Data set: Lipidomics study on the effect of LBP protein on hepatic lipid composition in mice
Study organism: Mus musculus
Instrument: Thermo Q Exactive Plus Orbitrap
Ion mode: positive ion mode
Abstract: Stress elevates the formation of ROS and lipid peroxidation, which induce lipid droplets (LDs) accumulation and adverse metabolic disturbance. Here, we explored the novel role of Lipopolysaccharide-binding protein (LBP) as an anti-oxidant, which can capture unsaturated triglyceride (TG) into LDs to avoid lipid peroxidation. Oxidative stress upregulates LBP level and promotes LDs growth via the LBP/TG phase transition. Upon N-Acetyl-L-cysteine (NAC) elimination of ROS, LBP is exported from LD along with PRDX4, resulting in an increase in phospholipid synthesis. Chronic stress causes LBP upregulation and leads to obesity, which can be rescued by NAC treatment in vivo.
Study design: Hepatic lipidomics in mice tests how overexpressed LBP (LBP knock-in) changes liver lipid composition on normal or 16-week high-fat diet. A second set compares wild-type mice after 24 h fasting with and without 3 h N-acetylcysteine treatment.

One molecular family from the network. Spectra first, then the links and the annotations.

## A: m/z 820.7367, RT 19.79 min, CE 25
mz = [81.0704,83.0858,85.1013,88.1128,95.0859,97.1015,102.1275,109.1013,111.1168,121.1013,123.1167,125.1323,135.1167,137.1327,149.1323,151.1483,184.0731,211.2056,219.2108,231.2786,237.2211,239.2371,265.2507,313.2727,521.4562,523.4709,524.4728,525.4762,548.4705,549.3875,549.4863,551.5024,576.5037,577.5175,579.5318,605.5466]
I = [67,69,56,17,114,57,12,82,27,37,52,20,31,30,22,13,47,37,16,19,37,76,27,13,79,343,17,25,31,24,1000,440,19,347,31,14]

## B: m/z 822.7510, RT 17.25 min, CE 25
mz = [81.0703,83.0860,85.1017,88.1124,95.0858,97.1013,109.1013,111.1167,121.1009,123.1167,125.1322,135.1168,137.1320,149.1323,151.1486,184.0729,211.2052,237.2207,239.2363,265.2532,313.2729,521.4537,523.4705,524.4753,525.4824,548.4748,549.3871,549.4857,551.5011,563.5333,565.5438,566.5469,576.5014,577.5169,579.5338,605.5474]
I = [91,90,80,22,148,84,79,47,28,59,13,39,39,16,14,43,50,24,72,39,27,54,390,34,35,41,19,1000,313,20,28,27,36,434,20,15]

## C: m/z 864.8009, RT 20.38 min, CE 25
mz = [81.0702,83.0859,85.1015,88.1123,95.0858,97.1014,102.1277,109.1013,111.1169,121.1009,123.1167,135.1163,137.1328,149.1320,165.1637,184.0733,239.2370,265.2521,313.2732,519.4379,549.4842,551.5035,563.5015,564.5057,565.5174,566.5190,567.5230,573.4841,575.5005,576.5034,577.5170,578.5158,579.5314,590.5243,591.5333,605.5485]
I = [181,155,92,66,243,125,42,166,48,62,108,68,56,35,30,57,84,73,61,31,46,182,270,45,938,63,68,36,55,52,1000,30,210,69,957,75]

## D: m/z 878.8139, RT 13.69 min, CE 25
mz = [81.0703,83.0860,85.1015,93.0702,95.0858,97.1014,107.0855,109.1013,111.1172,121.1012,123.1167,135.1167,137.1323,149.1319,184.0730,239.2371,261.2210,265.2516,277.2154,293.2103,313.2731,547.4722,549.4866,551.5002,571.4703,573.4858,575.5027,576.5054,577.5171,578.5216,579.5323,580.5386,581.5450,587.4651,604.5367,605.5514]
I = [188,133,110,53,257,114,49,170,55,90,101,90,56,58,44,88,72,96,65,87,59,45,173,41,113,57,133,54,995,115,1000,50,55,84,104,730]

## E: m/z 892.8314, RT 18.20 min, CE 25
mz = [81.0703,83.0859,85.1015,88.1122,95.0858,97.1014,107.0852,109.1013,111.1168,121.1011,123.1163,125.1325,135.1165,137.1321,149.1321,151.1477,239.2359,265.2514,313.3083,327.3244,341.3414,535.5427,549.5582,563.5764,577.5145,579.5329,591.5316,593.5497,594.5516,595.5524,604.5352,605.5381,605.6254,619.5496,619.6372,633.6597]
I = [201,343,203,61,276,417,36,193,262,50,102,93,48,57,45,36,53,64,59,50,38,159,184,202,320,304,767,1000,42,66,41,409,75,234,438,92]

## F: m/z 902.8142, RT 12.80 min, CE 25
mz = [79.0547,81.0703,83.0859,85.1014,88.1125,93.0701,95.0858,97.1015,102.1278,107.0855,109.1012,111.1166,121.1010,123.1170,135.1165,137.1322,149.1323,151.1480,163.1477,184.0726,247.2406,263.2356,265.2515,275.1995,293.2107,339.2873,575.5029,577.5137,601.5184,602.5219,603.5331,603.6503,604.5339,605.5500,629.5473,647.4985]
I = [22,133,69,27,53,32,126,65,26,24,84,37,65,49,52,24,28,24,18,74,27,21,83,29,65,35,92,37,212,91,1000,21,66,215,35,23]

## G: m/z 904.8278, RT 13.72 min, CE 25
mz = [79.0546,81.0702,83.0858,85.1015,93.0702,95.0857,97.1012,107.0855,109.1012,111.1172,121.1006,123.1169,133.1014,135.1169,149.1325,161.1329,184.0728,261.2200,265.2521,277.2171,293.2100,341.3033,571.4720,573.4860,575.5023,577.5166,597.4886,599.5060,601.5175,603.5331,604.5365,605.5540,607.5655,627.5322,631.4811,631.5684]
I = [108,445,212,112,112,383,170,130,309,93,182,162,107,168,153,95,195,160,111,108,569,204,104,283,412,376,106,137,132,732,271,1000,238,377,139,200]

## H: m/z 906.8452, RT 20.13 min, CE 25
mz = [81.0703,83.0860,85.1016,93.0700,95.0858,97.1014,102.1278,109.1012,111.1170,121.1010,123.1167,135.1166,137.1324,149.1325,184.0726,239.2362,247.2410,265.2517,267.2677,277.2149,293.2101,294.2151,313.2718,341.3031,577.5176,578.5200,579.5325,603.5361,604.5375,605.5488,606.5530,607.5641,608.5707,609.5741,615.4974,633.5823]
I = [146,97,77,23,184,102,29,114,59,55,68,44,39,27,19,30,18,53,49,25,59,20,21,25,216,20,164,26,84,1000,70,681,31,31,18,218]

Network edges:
A to B: +2.0143, +H2
B to C: +42.0499, +C3H6
C to D: +14.0131, +CH2
C to E: +28.0305, +C2H4
D to H: +28.0313, +C2H4
D to G: +26.0139, +C2H2
F to H: +4.0310, +H4

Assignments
B: Lipid: TG 48:1 (C51H96O6, [M+NH4]+).
A: Tentative composition C51H98NO6+.
C: Level 3: TG 51:1 | C54H102O6 | [M+NH4]+.
D: Level 3: TG 52:1 | C55H104O6 | [M+NH4]+. Only the total of carbons and double bonds is known.
E: Composition C56H110NO6+; not identified further.
H: triacylglycerol; TG 54:1; C57H108O6; [M+NH4]+.
G: [M+NH4]+ of TG 54:2, C57H106O6 (rule-based lipid annotation).
F: Level 3: TG 54:3 | C57H104O6 | [M+NH4]+. Only the total of carbons and double bonds is known.
